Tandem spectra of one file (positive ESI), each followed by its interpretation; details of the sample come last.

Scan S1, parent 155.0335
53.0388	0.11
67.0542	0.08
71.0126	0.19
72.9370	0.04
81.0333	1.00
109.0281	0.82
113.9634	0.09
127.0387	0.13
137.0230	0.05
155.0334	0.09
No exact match. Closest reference: Phloroglucinol, Oc1cc(O)cc(O)c1 ([M+H]+ 127.0390), shifted by +27.9949 (+CO). (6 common, 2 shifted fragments) Ion C7H7O4+, neutral C7H6O4. The formula is firmer than the structure. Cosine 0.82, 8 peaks. RT 13 s.
Fragment ions: 155.0334: C7H7O4+ (precursor) | 137.0230: C7H5O3+ (H2O lost) | 127.0387: C6H7O3+ (CO lost) | 109.0281: C6H5O2+ (CH2O2 lost) | 81.0333: C5H5O+ (C2H2O3 lost) | 53.0388: C4H5+

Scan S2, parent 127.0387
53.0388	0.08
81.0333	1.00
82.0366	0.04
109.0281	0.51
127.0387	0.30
Composition C6H7O3+; not identified further. (p = 1.00). RT 13 s.
Fragment ions: 127.0387: C6H7O3+ (precursor) | 109.0281: C6H5O2+ (H2O lost) | 81.0333: C5H5O+ (CH2O2 lost) | 53.0388: C4H5+ (C2H2O3 lost)

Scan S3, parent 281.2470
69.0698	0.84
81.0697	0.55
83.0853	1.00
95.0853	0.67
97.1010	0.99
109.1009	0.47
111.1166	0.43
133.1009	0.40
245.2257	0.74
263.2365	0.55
Composition C18H33O2+; not identified further. Class: Fatty Acyls. (p = 1.00). RT 13 s.
Fragment ions: 263.2365: C18H31O+ (H2O lost) | 245.2257: C18H29+ (2 H2O lost) | 133.1009: C10H13+ | 111.1166: C8H15+ | 109.1009: C8H13+ | 97.1010: C7H13+ | 95.0853: C7H11+ | 83.0853: C6H11+ | 81.0697: C6H9+ | 69.0698: C5H9+

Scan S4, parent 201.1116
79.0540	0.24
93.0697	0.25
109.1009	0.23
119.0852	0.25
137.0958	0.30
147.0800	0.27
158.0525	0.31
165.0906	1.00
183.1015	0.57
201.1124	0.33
Ion C10H17O4+, likely [M+H]+ of C10H16O4; structure open. (p = 0.95). RT 14 s.
Fragment ions: 201.1124: C10H17O4+ (precursor) | 183.1015: C10H15O3+ (H2O lost) | 165.0906: C10H13O2+ (2 H2O lost) | 147.0800: C10H11O+ (3 H2O lost) | 137.0958: C9H13O+ (CH2O2 + H2O lost) | 119.0852: C9H11+ (CH6O4 lost) | 109.1009: C8H13+ (C2H4O4 lost) | 93.0697: C7H9+ | 79.0540: C6H7+

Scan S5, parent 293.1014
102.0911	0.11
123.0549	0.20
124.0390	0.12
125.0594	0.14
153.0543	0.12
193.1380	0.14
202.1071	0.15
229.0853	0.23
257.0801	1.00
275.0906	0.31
Ion C15H17O6+, likely [M+H]+ of C15H16O6; structure open. (p = 0.96). RT 15 s.
Candidates for C15H16O6 [M+H]+, with the chance of each: 0.14 Altenuene, COc1cc(O)c2c(c1)C1=CC(O)C(O)CC1(C)OC2=O | 0.86 other
Fragment ions: 275.0906: C15H15O5+ (H2O lost) | 257.0801: C15H13O4+ (2 H2O lost) | 229.0853: C14H13O3+ (CH2O2 + H2O lost) | 153.0543: C8H9O3+ | 125.0594: C7H9O2+

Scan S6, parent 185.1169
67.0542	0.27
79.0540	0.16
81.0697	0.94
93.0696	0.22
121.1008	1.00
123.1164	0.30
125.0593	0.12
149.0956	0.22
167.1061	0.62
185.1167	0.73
Ion C10H17O3+, likely [M+H]+ of C10H16O3; structure open. (p = 0.94). RT 16 s.
Fragment ions: 185.1167: C10H17O3+ (precursor) | 167.1061: C10H15O2+ (H2O lost) | 149.0956: C10H13O+ (2 H2O lost) | 125.0593: C7H9O2+ (C3H8O lost) | 93.0696: C7H9+ (C3H8O3 lost) | 81.0697: C6H9+ | 79.0540: C6H7+ | 67.0542: C5H7+

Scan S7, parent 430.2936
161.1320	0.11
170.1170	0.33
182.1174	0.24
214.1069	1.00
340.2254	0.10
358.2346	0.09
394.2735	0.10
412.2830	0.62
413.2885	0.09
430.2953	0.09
Level 2: C26H39NO4 | [M+H]+ | CCC(C)c1c(O)c(C(=O)C2C3C(C)CC(C)CC3C=CC2C2(C)OC2C)c(O)n1C. RT 18 s.
Fragment ions: 430.2953: C26H40NO4+ (precursor) | 412.2830: C26H38NO3+ (H2O lost) | 394.2735: C26H36NO2+ (2 H2O lost) | 340.2254: C22H30NO2+ (C4H10O2 lost) | 214.1069: C10H16NO4+ | 182.1174: C10H16NO2+ | 170.1170: C9H16NO2+ (piece *c1c(O)c(C(C)CC)n(C)c1O) | 161.1320: C12H17+

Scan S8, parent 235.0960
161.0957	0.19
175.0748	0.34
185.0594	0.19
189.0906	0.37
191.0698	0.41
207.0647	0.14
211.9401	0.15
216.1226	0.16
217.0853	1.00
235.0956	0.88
Ion C13H15O4+, likely [M+H]+ of C13H14O4; structure open. (p = 0.81). RT 20 s.
Fragment ions: 235.0956: C13H15O4+ (precursor) | 217.0853: C13H13O3+ (H2O lost) | 207.0647: C11H11O4+ (C2H4 lost) | 191.0698: C11H11O3+ (C2H4O lost) | 189.0906: C12H13O2+ (CH2O2 lost) | 185.0594: C12H9O2+ (CH6O2 lost) | 175.0748: C11H11O2+ (C2H4O2 lost) | 161.0957: C11H13O+ (C2H2O3 lost)

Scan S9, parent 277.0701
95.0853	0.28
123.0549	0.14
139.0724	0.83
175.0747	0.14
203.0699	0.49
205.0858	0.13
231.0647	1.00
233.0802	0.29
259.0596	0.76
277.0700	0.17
Ion C14H13O6+, likely [M+H]+ of C14H12O6; structure open. (p = 0.93). RT 26 s.
Fragment ions: 277.0700: C14H13O6+ (precursor) | 259.0596: C14H11O5+ (H2O lost) | 233.0802: C13H13O4+ (CO2 lost) | 231.0647: C13H11O4+ (CH2O2 lost) | 205.0858: C12H13O3+ (C2O3 lost) | 203.0699: C12H11O3+ (C2H2O3 lost) | 175.0747: C11H11O2+

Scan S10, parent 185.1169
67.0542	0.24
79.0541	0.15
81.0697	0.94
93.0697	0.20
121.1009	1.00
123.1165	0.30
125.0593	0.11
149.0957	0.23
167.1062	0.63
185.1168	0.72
Ion C10H17O3+, likely [M+H]+ of C10H16O3; structure open. (p = 0.94). RT 27 s.
Fragment ions: 185.1168: C10H17O3+ (precursor) | 167.1062: C10H15O2+ (H2O lost) | 149.0957: C10H13O+ (2 H2O lost) | 125.0593: C7H9O2+ (C3H8O lost) | 93.0697: C7H9+ (C3H8O3 lost) | 81.0697: C6H9+ | 79.0541: C6H7+ | 67.0542: C5H7+

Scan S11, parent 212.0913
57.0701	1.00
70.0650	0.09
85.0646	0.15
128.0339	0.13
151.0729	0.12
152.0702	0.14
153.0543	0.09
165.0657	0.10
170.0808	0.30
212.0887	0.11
Composition C10H14NO4+; not identified further. (p = 0.99). RT 27 s.
Fragment ions: 212.0887: C10H14NO4+ (precursor) | 170.0808: C8H12NO3+ (C2H2O lost) | 153.0543: C8H9O3+ (C2H5NO lost) | 152.0702: C8H10NO2+ (C2H4O2 lost) | 128.0339: C5H6NO3+ (C5H8O lost) | 85.0646: C5H9O+ | 70.0650: C4H8N+ | 57.0701: C4H9+

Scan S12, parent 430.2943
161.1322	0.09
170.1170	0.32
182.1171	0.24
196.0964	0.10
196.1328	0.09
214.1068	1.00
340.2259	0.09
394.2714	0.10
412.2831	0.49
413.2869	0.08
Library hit: CCC(C)c1c(O)c(C(=O)C2C3C(C)CC(C)CC3C=CC2C2(C)OC2C)c(O)n1C; C26H39NO4; [M+H]+. Regioisomers cannot be ruled out by MS2. RT 29 s.
Fragment ions: 412.2831: C26H38NO3+ (H2O lost) | 340.2259: C22H30NO2+ (C4H10O2 lost) | 214.1068: C10H16NO4+ | 196.1328: C11H18NO2+ | 196.0964: C10H14NO3+ (piece *C(=O)c1c(O)c(C(C)CC)n(C)c1O) | 182.1171: C10H16NO2+ | 170.1170: C9H16NO2+ (piece *c1c(O)c(C(C)CC)n(C)c1O) | 161.1322: C12H17+

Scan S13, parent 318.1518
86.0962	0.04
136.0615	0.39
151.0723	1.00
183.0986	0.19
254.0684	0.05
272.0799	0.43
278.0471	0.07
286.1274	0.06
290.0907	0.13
No confident match or formula. RT 30 s.

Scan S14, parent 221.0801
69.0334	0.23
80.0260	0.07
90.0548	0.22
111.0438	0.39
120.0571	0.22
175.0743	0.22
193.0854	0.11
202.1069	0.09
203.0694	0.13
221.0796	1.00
Composition C12H13O4+; not identified further. (p = 0.99). RT 30 s.
Fragment ions: 221.0796: C12H13O4+ (precursor) | 203.0694: C12H11O3+ (H2O lost) | 193.0854: C11H13O3+ (CO lost) | 175.0743: C11H11O2+ (CH2O2 lost) | 120.0571: C8H8O+• | 111.0438: C6H7O2+ | 80.0260: C5H4O+• | 69.0334: C4H5O+

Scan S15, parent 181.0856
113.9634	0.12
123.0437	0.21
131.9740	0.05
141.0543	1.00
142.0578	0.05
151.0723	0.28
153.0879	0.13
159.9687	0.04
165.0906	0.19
Composition C10H13O3+; not identified further. (p = 0.99). RT 32 s.
Fragment ions: 141.0543: C7H9O3+ (C3H4 lost) | 123.0437: C7H7O2+ (C3H6O lost)

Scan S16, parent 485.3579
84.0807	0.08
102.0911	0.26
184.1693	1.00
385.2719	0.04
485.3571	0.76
Ion C26H49N2O6+, likely [M+H]+ of C26H48N2O6; structure open. Class: Piperidines. (p = 0.97). RT 33 s.
Candidates for C26H48N2O6 [M+H]+, with the chance of each: 0.49 CC1(C)CC(OC(=O)CCC(=O)OC2CC(C)(C)N(CCO)C(C)(C)C2)CC(C)(C)N1CCO | 0.05 CCON1C(C)(C)CC(OC(=O)CCC(=O)OC2CC(C)(C)N(OCC)C(C)(C)C2)CC1(C)C | 0.46 other
Fragment ions: 485.3571: C26H49N2O6+ (precursor) | 385.2719: C25H37O3+ | 184.1693: C11H22NO+ | 102.0911: C5H12NO+ | 84.0807: C5H10N+

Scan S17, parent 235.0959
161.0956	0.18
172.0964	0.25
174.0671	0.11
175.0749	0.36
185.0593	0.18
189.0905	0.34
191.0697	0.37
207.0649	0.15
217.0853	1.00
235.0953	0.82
Ion C13H15O4+, likely [M+H]+ of C13H14O4; structure open. (p = 0.81). RT 35 s.
Fragment ions: 235.0953: C13H15O4+ (precursor) | 217.0853: C13H13O3+ (H2O lost) | 207.0649: C11H11O4+ (C2H4 lost) | 191.0697: C11H11O3+ (C2H4O lost) | 189.0905: C12H13O2+ (CH2O2 lost) | 185.0593: C12H9O2+ (CH6O2 lost) | 175.0749: C11H11O2+ (C2H4O2 lost) | 174.0671: C11H10O2+• | 161.0956: C11H13O+ (C2H2O3 lost)

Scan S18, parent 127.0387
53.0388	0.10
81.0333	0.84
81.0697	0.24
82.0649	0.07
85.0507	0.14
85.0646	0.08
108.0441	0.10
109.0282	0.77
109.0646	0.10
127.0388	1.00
Composition C6H7O3+; not identified further. (p = 1.00). RT 35 s.
Fragment ions: 127.0388: C6H7O3+ (precursor) | 109.0282: C6H5O2+ (H2O lost) | 81.0333: C5H5O+ (CH2O2 lost) | 53.0388: C4H5+ (C2H2O3 lost)

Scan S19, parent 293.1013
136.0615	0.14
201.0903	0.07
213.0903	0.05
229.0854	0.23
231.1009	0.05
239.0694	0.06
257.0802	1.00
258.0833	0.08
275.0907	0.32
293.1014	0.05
C15H16O6, [M+H]+: Altenuene or an isomer (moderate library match). c1(O)cc(OC)cc2c1C(=O)OC1(C)CC(O)C(O)C=C21. Compound class: Organoheterocyclic compounds > Benzopyrans. RT 37 s.
Fragment ions: 293.1014: C15H17O6+ (precursor) | 275.0907: C15H15O5+ (H2O lost) | 257.0802: C15H13O4+ (2 H2O lost) | 239.0694: C15H11O3+ (3 H2O lost) | 231.1009: C14H15O3+ (CH2O3 lost) | 229.0854: C14H13O3+ (CH2O2 + H2O lost) | 213.0903: C14H13O2+ (CH4O4 lost) | 201.0903: C13H13O2+ (C2H4O4 lost)

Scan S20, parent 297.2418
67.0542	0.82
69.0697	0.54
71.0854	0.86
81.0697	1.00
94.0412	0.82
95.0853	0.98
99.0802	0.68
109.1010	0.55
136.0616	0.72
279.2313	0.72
Composition C18H33O3+; not identified further. (p = 1.00). RT 37 s.
Fragment ions: 279.2313: C18H31O2+ (H2O lost) | 109.1010: C8H13+ | 99.0802: C6H11O+ | 95.0853: C7H11+ | 94.0412: C6H6O+• | 81.0697: C6H9+ | 71.0854: C5H11+ | 69.0697: C5H9+ | 67.0542: C5H7+

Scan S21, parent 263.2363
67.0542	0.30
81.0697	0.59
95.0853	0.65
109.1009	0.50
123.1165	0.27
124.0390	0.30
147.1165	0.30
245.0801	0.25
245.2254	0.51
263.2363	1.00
Composition C18H31O+; not identified further. (p = 1.00). RT 38 s.
Candidates for C18H30O [M+H]+, with the chance of each: 0.07 2,4,6-Tri-tert-butylphenol, CC(C)(C)c1cc(C(C)(C)C)c(O)c(C(C)(C)C)c1 | 0.93 other
Fragment ions: 263.2363: C18H31O+ (precursor) | 245.2254: C18H29+ (H2O lost) | 147.1165: C11H15+ | 109.1009: C8H13+ | 95.0853: C7H11+ | 81.0697: C6H9+ | 67.0542: C5H7+

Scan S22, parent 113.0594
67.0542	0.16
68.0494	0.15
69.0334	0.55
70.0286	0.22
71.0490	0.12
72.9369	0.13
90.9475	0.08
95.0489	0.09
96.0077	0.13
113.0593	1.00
Composition C6H9O2+; not identified further. (p = 1.00). RT 38 s.
Candidates for C6H10O3 [M+H-H2O]+, with the chance of each: 0.14 (Hydroxyethyl)methacrylate, C=C(C)C(=O)OCCO | 0.86 other
Fragment ions: 113.0593: C6H9O2+ (precursor) | 95.0489: C6H7O+ (H2O lost) | 71.0490: C4H7O+ (C2H2O lost) | 69.0334: C4H5O+ (C2H4O lost) | 67.0542: C5H7+ (CH2O2 lost)

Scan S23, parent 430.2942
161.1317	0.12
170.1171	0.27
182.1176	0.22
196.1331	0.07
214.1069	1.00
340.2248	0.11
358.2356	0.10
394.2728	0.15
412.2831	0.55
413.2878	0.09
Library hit: CCC(C)c1c(O)c(C(=O)C2C3C(C)CC(C)CC3C=CC2C2(C)OC2C)c(O)n1C; C26H39NO4; [M+H]+. RT 40 s.
Fragment ions: 412.2831: C26H38NO3+ (H2O lost) | 394.2728: C26H36NO2+ (2 H2O lost) | 358.2356: C22H32NO3+ (piece *C1C=CC2CC(C)CC(C)C2C1C(=O)c1c(O)c(C(C)CC)n(C)c1O) | 214.1069: C10H16NO4+ | 196.1331: C11H18NO2+ | 182.1176: C10H16NO2+ | 170.1171: C9H16NO2+ (piece *c1c(O)c(C(C)CC)n(C)c1O) | 161.1317: C12H17+

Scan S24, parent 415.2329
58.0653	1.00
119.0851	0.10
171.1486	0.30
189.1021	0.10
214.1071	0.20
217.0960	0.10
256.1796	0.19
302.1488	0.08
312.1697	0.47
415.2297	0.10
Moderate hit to Tentoxin, CC(C)CC1NC(=O)C(C)N(C)C(=O)CNC(=O)C(=Cc2ccccc2)N(C)C1=O; C22H30N4O4 as [M+H]+. The formula is firmer than the structure. (Organic acids and derivatives / Carboxylic acids and derivatives). RT 40 s.
Fragment ions: 415.2297: C22H31N4O4+ (precursor) | 312.1697: C18H22N3O2+ | 256.1796: C16H22N3+ | 217.0960: C12H13N2O2+ | 189.1021: C11H13N2O+ | 171.1486: C9H19N2O+ | 58.0653: C3H8N+

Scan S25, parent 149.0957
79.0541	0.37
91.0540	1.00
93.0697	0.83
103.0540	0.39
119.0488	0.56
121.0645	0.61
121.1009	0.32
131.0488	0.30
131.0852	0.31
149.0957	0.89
Composition C10H13O+; not identified further. (p = 1.00). RT 42 s.
Fragment ions: 149.0957: C10H13O+ (precursor) | 131.0852: C10H11+ (H2O lost) | 121.0645: C8H9O+ (C2H4 lost) | 119.0488: C8H7O+ (C2H6 lost) | 103.0540: C8H7+ (C2H6O lost) | 93.0697: C7H9+ (C3H4O lost) | 91.0540: C7H7+ (C3H6O lost) | 79.0541: C6H7+ (C4H6O lost)

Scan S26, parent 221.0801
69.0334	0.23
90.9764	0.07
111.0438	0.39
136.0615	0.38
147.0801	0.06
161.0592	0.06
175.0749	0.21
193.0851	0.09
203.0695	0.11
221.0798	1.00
Composition C12H13O4+; not identified further. (p = 1.00). RT 42 s.
Fragment ions: 221.0798: C12H13O4+ (precursor) | 203.0695: C12H11O3+ (H2O lost) | 193.0851: C11H13O3+ (CO lost) | 175.0749: C11H11O2+ (CH2O2 lost) | 161.0592: C10H9O2+ (C2H4O2 lost) | 147.0801: C10H11O+ (C2H2O3 lost) | 111.0438: C6H7O2+ | 69.0334: C4H5O+

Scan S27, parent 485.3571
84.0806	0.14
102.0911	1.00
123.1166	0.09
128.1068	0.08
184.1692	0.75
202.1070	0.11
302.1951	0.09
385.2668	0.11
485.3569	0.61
Ion C26H49N2O6+, likely [M+H]+ of C26H48N2O6; structure open. Class: Piperidines. (p = 0.98). RT 44 s.
Candidates for C26H48N2O6 [M+H]+, with the chance of each: 0.49 CC1(C)CC(OC(=O)CCC(=O)OC2CC(C)(C)N(CCO)C(C)(C)C2)CC(C)(C)N1CCO | 0.05 CCON1C(C)(C)CC(OC(=O)CCC(=O)OC2CC(C)(C)N(OCC)C(C)(C)C2)CC1(C)C | 0.46 other
Fragment ions: 485.3569: C26H49N2O6+ (precursor) | 302.1951: C15H28NO5+ | 202.1070: C9H16NO4+ | 184.1692: C11H22NO+ | 128.1068: C7H14NO+ | 102.0911: C5H12NO+ | 84.0806: C5H10N+

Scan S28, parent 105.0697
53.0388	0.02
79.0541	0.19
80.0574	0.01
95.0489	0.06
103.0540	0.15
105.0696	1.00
Composition C8H9+; not identified further. (p = 1.00). RT 45 s.
Fragment ions: 105.0696: C8H9+ (precursor) | 79.0541: C6H7+ (C2H2 lost) | 53.0388: C4H5+ (C4H4 lost)

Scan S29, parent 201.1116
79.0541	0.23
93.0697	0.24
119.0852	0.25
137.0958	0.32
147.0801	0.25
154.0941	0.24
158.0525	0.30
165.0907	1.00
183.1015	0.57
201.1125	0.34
Composition C10H17O4+; not identified further. (p = 1.00). RT 45 s.
Fragment ions: 201.1125: C10H17O4+ (precursor) | 183.1015: C10H15O3+ (H2O lost) | 165.0907: C10H13O2+ (2 H2O lost) | 147.0801: C10H11O+ (3 H2O lost) | 137.0958: C9H13O+ (CH2O2 + H2O lost) | 119.0852: C9H11+ (CH6O4 lost) | 93.0697: C7H9+ | 79.0541: C6H7+

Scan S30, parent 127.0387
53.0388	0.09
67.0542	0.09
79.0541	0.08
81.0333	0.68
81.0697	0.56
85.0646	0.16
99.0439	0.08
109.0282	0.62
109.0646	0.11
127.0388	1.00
Composition C6H7O3+; not identified further. (p = 1.00). RT 46 s.
Fragment ions: 127.0388: C6H7O3+ (precursor) | 109.0282: C6H5O2+ (H2O lost) | 99.0439: C5H7O2+ (CO lost) | 81.0333: C5H5O+ (CH2O2 lost) | 53.0388: C4H5+ (C2H2O3 lost)

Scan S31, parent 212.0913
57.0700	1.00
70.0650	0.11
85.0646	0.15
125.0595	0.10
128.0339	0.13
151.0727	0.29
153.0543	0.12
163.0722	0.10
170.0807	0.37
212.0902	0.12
Composition C10H14NO4+; not identified further. (p = 1.00). RT 47 s.
Fragment ions: 212.0902: C10H14NO4+ (precursor) | 170.0807: C8H12NO3+ (C2H2O lost) | 153.0543: C8H9O3+ (C2H5NO lost) | 128.0339: C5H6NO3+ (C5H8O lost) | 125.0595: C7H9O2+ (C3H5NO2 lost) | 85.0646: C5H9O+ | 70.0650: C4H8N+ | 57.0700: C4H9+

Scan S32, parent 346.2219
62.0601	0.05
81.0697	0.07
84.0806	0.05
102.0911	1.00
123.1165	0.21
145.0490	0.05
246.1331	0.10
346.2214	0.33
Ion C17H32NO6+, likely [M+H]+ of C17H31NO6; structure open. (p = 0.99). RT 47 s.
Candidates for C17H31NO6 [M+H]+, with the chance of each: 0.16 CC1(C)CC(OC(=O)CCC(=O)OCCO)CC(C)(C)N1CCO (in silico) | 0.05 CC1(C)CC(OCCOC(=O)CCC(=O)O)CC(C)(C)N1CCO (in silico) | 0.79 other
Fragment ions: 346.2214: C17H32NO6+ (precursor) | 246.1331: C11H20NO5+ | 145.0490: C6H9O4+ | 102.0911: C5H12NO+ | 84.0806: C5H10N+ | 81.0697: C6H9+ | 62.0601: C2H8NO+

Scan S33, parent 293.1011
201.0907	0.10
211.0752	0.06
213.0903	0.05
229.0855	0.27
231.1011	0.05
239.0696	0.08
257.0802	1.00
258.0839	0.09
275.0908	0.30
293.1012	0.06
[M+H]+, C15H16O6, C1(O)CC2(C)OC(=O)c3c(O)cc(OC)cc3C2=CC1O, Altenuene [level 2]. Class: Organoheterocyclic compounds / Benzopyrans. RT 48 s.
Fragment ions: 293.1012: C15H17O6+ (precursor) | 275.0908: C15H15O5+ (H2O lost) | 257.0802: C15H13O4+ (2 H2O lost) | 239.0696: C15H11O3+ (3 H2O lost) | 231.1011: C14H15O3+ (CH2O3 lost) | 229.0855: C14H13O3+ (CH2O2 + H2O lost) | 213.0903: C14H13O2+ (CH4O4 lost) | 211.0752: C14H11O2+ (CH6O4 lost) | 201.0907: C13H13O2+ (C2H4O4 lost)

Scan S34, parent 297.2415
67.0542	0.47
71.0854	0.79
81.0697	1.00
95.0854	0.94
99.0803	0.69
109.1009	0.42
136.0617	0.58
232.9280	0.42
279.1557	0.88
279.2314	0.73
Composition C18H33O3+; not identified further. (p = 1.00). RT 48 s.
Fragment ions: 279.2314: C18H31O2+ (H2O lost) | 109.1009: C8H13+ | 99.0803: C6H11O+ | 95.0854: C7H11+ | 81.0697: C6H9+ | 71.0854: C5H11+ | 67.0542: C5H7+

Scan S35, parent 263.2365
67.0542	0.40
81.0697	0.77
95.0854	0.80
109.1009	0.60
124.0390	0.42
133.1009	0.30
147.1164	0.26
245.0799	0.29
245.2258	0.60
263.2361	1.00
Composition C18H31O+; not identified further. Class: Fatty Acyls. (p = 0.99). RT 49 s.
Fragment ions: 263.2361: C18H31O+ (precursor) | 245.2258: C18H29+ (H2O lost) | 147.1164: C11H15+ | 133.1009: C10H13+ | 109.1009: C8H13+ | 95.0854: C7H11+ | 81.0697: C6H9+ | 67.0542: C5H7+

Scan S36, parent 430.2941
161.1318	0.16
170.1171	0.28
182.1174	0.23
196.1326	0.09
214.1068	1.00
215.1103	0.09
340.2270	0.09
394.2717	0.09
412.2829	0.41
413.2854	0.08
C26H39NO4, [M+H]+, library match (level 2). SMILES CCC(C)c1c(O)c(C(=O)C2C3C(C)CC(C)CC3C=CC2C2(C)OC2C)c(O)n1C. RT 50 s.
Fragment ions: 412.2829: C26H38NO3+ (H2O lost) | 394.2717: C26H36NO2+ (2 H2O lost) | 340.2270: C22H30NO2+ (C4H10O2 lost) | 214.1068: C10H16NO4+ | 196.1326: C11H18NO2+ | 182.1174: C10H16NO2+ | 170.1171: C9H16NO2+ (piece *c1c(O)c(C(C)CC)n(C)c1O) | 161.1318: C12H17+

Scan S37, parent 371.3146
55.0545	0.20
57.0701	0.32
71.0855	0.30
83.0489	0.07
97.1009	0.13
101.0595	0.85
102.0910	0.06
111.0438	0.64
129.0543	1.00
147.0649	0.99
[M+H]+ of Di(2-ethylhexyl) adipate (C22H42O4); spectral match. CCCCC(CC)COC(=O)CCCCC(=O)OCC(CC)CCCC. Compound class: Lipids and lipid-like molecules > Fatty Acyls. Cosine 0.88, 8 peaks. RT 50 s.
Fragment ions: 147.0649: C6H11O4+ | 129.0543: C6H9O3+ | 111.0438: C6H7O2+ | 101.0595: C5H9O2+ | 83.0489: C5H7O+ | 71.0855: C5H11+ | 57.0701: C4H9+ (piece *CCCC) | 55.0545: C4H7+

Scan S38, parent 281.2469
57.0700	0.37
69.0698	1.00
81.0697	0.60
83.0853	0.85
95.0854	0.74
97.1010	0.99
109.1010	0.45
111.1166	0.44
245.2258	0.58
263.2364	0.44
Composition C18H33O2+; not identified further. Class: Fatty Acyls. (p = 1.00). RT 51 s.
Fragment ions: 263.2364: C18H31O+ (H2O lost) | 245.2258: C18H29+ (2 H2O lost) | 111.1166: C8H15+ | 109.1010: C8H13+ | 97.1010: C7H13+ | 95.0854: C7H11+ | 83.0853: C6H11+ | 81.0697: C6H9+ | 69.0698: C5H9+ | 57.0700: C4H9+

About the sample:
Organism or sample type: Alternaria
MS platform: Q Exactive
Material: fungal culture extract
Method: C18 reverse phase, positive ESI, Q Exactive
Time: 3 weeks
Extract: ethyl acetate
Title: Chemical and Genetic Fungal Diversity
Tags: LCMS, ALTERNARIA
Repository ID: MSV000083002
